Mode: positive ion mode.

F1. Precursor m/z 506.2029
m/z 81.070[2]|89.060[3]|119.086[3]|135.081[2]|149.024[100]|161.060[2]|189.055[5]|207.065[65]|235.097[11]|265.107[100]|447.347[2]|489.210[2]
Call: Likely formula C25H28O10 ([M+NH4]+, ion C25H32NO10+). Class: Carboxylic acids and derivatives. Retention 8.3 min.
Fragment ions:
- 149.024: C8H5O3+
- 189.055: C11H9O3+
- 207.065: C11H11O4+
- 235.097: C13H15O4+
- 265.107: C14H17O5+
Candidates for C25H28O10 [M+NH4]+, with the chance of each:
- CC(O)COC(=O)c1ccc(C(=O)OCC(C)OC(=O)c2ccc(C(=O)OCC(C)O)cc2)cc1 (0.06)
- CC(O)COC(=O)c1ccccc1C(=O)OCC(C)OC(=O)c1ccccc1C(=O)OCC(C)O (in silico) (0.04)
- none of these (0.90)

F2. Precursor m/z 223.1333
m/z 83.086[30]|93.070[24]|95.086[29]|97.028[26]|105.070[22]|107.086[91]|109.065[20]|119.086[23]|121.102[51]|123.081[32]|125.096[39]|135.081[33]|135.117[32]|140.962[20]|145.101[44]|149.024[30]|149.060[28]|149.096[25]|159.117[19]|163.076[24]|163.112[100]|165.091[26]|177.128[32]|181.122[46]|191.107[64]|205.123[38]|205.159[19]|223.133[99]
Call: The ion is C13H19O3+. Retention 8.3 min.
Fragment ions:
- 83.086: C6H11+
- 93.070: C7H9+
- 95.086: C7H11+
- 97.028: C5H5O2+
- 105.070: C8H9+
- 107.086: C8H11+
- 109.065: C7H9O+
- 119.086: C9H11+
- 121.102: C9H13+
- 123.081: C8H11O+
- 125.096: C8H13O+ (C5H6O2 lost)
- 135.081: C9H11O+ (C4H8O2 lost)
- 135.117: C10H15+ (C3H4O3 lost)
- 145.101: C11H13+ (C2H6O3 lost)
- 149.060: C9H9O2+ (C4H10O lost)
- 149.096: C10H13O+ (C3H6O2 lost)
- 159.117: C12H15+ (CH2O2 + H2O lost)
- 163.076: C10H11O2+ (C3H8O lost)
- 163.112: C11H15O+ (C2H4O2 lost)
- 165.091: C10H13O2+ (C3H6O lost)
- 177.128: C12H17O+ (CH2O2 lost)
- 181.122: C11H17O2+ (C2H2O lost)
- 191.107: C12H15O2+ (CH4O lost)
- 205.123: C13H17O2+ (H2O lost)
- 223.133: C13H19O3+ precursor

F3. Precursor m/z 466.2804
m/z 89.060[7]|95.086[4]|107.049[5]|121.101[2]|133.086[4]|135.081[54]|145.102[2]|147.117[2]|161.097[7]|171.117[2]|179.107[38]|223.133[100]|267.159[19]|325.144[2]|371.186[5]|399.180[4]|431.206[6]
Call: Likely formula C25H36O7 ([M+NH4]+, ion C25H40NO7+). Class: Benzene and substituted derivatives. Retention 8.4 min.
Fragment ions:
- 95.086: C7H11+
- 107.049: C7H7O+
- 135.081: C9H11O+
- 161.097: C11H13O+
- 179.107: C11H15O2+
- 223.133: C13H19O3+
- 267.159: C15H23O4+
- 371.186: C22H27O5+ (C3H13NO2 lost)
Candidates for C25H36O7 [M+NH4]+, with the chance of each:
- CC(C)(c1ccc(OCCOCCO)cc1)c1ccc(OCCOCCOCCO)cc1 (in silico) (0.21)
- none of these (0.79)

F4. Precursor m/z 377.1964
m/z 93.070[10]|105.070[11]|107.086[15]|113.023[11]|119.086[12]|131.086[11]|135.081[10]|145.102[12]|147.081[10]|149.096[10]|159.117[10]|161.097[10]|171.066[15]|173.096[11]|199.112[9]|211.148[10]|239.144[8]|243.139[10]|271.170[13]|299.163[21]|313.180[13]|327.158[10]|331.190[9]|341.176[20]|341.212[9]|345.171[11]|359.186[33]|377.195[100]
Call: Likely formula C21H28O6 ([M+H]+, ion C21H29O6+). Class: Prenol lipids. Retention 8.4 min.
Fragment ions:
- 93.070: C7H9+
- 105.070: C8H9+
- 107.086: C8H11+
- 113.023: C5H5O3+
- 119.086: C9H11+
- 131.086: C10H11+
- 135.081: C9H11O+
- 145.102: C11H13+
- 147.081: C10H11O+
- 149.096: C10H13O+
- 159.117: C12H15+
- 161.097: C11H13O+
- 171.066: C8H11O4+
- 173.096: C12H13O+
- 199.112: C14H15O+
- 211.148: C16H19+
- 239.144: C17H19O+
- 243.139: C16H19O2+
- 271.170: C18H23O2+
- 313.180: C20H25O3+ (CH2O2 + H2O lost)
- 331.190: C20H27O4+ (CH2O2 lost)
- 341.176: C21H25O4+ (2 H2O lost)
- 345.171: C20H25O5+ (CH4O lost)
- 359.186: C21H27O5+ (H2O lost)
- 377.195: C21H29O6+ precursor

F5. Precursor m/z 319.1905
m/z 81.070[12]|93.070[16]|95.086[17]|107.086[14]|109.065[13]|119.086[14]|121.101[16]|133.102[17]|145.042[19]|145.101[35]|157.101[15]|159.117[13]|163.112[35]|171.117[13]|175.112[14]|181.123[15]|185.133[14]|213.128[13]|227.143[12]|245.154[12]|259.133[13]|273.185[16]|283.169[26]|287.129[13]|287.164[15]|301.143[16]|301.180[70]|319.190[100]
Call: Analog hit: parthenolide | C=C1C(=O)OC2C1CCC(C)=CCCC1(C)OC21 | [M+H]+ | delta +70.0419 | +C4H6O. That gives C19H26O4 ([M+H]+). The link is tentative. Retention 8.4 min.
Fragment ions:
- 81.070: C6H9+
- 93.070: C7H9+
- 95.086: C7H11+
- 107.086: C8H11+
- 109.065: C7H9O+
- 119.086: C9H11+
- 121.101: C9H13+
- 133.102: C10H13+
- 145.101: C11H13+
- 157.101: C12H13+
- 159.117: C12H15+
- 163.112: C11H15O+
- 171.117: C13H15+
- 175.112: C12H15O+
- 185.133: C14H17+
- 213.128: C15H17O+
- 227.143: C16H19O+ (C3H8O3 lost)
- 245.154: C16H21O2+ (C3H6O2 lost)
- 259.133: C16H19O3+ (C3H8O lost)
- 273.185: C18H25O2+ (CH2O2 lost)
- 283.169: C19H23O2+ (2 H2O lost)
- 301.180: C19H25O3+ (H2O lost)
- 319.190: C19H27O4+ precursor

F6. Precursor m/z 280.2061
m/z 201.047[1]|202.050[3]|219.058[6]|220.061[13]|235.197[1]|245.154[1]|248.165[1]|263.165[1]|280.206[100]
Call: Unknown. Retention 8.4 min.

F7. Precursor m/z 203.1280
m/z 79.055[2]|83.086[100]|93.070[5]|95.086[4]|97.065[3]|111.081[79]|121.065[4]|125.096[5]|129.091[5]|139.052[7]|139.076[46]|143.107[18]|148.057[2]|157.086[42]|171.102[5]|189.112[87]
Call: Likely formula C10H18O4 ([M+H]+, ion C10H19O4+). Class: Fatty Acyls. Retention 8.2 min.
Fragment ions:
- 83.086: C6H11+
- 93.070: C7H9+
- 111.081: C7H11O+ (C3H8O3 lost)
- 121.065: C8H9O+ (C2H10O3 lost)
- 125.096: C8H13O+ (C2H6O3 lost)
- 129.091: C7H13O2+ (C3H6O2 lost)
- 139.076: C8H11O2+ (C2H8O2 lost)
- 143.107: C8H15O2+ (C2H4O2 lost)
- 157.086: C8H13O3+ (C2H6O lost)
- 171.102: C9H15O3+ (CH4O lost)
- 189.112: C9H17O4+ (CH2 lost)
Candidates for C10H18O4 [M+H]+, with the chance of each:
- 8-ethoxy-8-oxooctanoic acid, CCOC(=O)CCCCCCC(=O)O (0.18)
- Dimethyl suberate, COC(=O)CCCCCCC(=O)OC (0.13)
- Sebacic acid, O=C(O)CCCCCCCCC(=O)O (0.09)
- COC(=O)CCCCCCCC(=O)O (0.08)
- none of these (0.52)

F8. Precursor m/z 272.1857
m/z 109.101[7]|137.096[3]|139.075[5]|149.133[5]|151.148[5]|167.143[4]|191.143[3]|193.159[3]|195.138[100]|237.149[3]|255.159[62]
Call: The ion is C14H26NO4+. Retention 8.4 min.
Fragment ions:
- 109.101: C8H13+
- 139.075: C8H11O2+
- 149.133: C11H17+
- 151.148: C11H19+
- 195.138: C12H19O2+ (C2H7NO2 lost)
- 255.159: C14H23O4+ (NH3 lost)

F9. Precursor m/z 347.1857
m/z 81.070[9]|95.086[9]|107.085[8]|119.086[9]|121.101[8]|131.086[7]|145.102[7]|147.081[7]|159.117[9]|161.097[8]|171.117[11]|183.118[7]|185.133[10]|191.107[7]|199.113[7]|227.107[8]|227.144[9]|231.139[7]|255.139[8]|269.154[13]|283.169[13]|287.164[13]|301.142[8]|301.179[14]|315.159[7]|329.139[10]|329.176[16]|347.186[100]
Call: The ion is C20H27O5+. Retention 8.3 min.
Fragment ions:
- 81.070: C6H9+
- 95.086: C7H11+
- 107.085: C8H11+
- 119.086: C9H11+
- 121.101: C9H13+
- 131.086: C10H11+
- 145.102: C11H13+
- 147.081: C10H11O+
- 159.117: C12H15+
- 161.097: C11H13O+
- 171.117: C13H15+
- 183.118: C14H15+
- 185.133: C14H17+
- 191.107: C12H15O2+
- 199.113: C14H15O+
- 227.107: C15H15O2+
- 227.144: C16H19O+
- 231.139: C15H19O2+
- 255.139: C17H19O2+ (C3H8O3 lost)
- 269.154: C18H21O2+ (C2H6O3 lost)
- 283.169: C19H23O2+ (CH2O2 + H2O lost)
- 287.164: C18H23O3+ (C2H4O2 lost)
- 301.179: C19H25O3+ (CH2O2 lost)
- 315.159: C19H23O4+ (CH4O lost)
- 329.176: C20H25O4+ (H2O lost)
- 347.186: C20H27O5+ precursor

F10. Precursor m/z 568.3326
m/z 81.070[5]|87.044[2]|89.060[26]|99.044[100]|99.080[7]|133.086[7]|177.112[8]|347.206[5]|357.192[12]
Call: Likely formula C26H46O12 ([M+NH4]+, ion C26H50NO12+). Retention 8.3 min.
Fragment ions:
- 81.070: C6H9+
- 89.060: C4H9O2+
- 99.044: C5H7O2+
- 99.080: C6H11O+
- 133.086: C6H13O3+
- 177.112: C8H17O4+
- 347.206: C17H31O7+

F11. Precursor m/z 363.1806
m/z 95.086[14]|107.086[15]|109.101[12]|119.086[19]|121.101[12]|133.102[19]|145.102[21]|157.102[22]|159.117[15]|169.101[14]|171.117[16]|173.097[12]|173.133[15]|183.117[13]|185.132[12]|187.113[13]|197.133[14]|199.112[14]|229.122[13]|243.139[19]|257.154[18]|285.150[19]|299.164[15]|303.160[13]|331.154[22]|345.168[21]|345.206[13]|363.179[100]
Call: Unassigned. Retention 8.3 min.

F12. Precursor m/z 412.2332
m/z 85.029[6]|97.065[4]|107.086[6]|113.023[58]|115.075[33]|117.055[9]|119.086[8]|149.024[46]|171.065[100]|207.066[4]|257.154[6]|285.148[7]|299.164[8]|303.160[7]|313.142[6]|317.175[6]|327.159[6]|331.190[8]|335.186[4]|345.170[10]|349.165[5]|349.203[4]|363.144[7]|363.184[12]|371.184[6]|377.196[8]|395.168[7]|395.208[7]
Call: Likely formula C21H30O7 ([M+NH4]+, ion C21H34NO7+). Retention 8.4 min.
Fragment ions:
- 85.029: C4H5O2+
- 107.086: C8H11+
- 113.023: C5H5O3+
- 115.075: C6H11O2+
- 117.055: C5H9O3+
- 119.086: C9H11+
- 149.024: C8H5O3+
- 171.065: C8H11O4+
- 285.148: C18H21O3+
- 299.164: C19H23O3+
- 303.160: C18H23O4+
- 317.175: C19H25O4+ (C2H9NO3 lost)
- 327.159: C20H23O4+ (CH11NO3 lost)
- 331.190: C20H27O4+ (CH7NO3 lost)
- 345.170: C20H25O5+ (CH9NO2 lost)
- 349.165: C19H25O6+ (C2H9NO lost)
- 377.196: C21H29O6+ (H2O + NH3 lost)
- 395.208: C21H31O7+ (NH3 lost)

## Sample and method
Source given for the study: environmental samples
Mass spectrometer: Q Exactive
Preparation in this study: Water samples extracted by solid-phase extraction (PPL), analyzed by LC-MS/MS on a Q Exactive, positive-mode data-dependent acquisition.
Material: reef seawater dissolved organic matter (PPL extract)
Setting: coral reef, Moorea
Extract: solid-phase extraction (PPL)
Data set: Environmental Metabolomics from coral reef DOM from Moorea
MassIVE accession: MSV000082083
